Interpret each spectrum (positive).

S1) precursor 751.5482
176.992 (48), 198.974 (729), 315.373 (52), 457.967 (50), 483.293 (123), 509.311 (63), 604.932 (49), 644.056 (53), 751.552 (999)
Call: Not annotated. RT 7.1 min.

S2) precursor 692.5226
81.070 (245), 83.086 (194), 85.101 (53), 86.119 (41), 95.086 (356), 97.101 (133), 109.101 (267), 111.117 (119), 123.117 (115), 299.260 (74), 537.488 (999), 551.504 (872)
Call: [M+H]+ of PE 32:0, C37H74NO8P (rule-based lipid annotation). RT 7.1 min.
Peak formulas, by exact mass: 81.070 C6H9+; 83.086 C6H11+; 85.101 C6H13+; 95.086 C7H11+; 97.101 C7H13+; 109.101 C8H13+; 111.117 C8H15+; 123.117 C9H15+; 537.488 C34H65O4+; 551.504 C35H67O4+

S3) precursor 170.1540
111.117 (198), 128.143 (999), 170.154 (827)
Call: C10H20NO+; most likely C10H19NO as [M+H]+. No structure assigned. RT 7.1 min.
Peak formulas, by exact mass: 111.117 C8H15+ loss of C2H5NO; 128.143 C8H18N+ loss of C2H2O; 170.154 C10H20NO+ precursor

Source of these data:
Sample origin: Bacillus subtilis
Acquired on: Q Exactive
Data set: Bacillus-Fungus interaction IV
Repository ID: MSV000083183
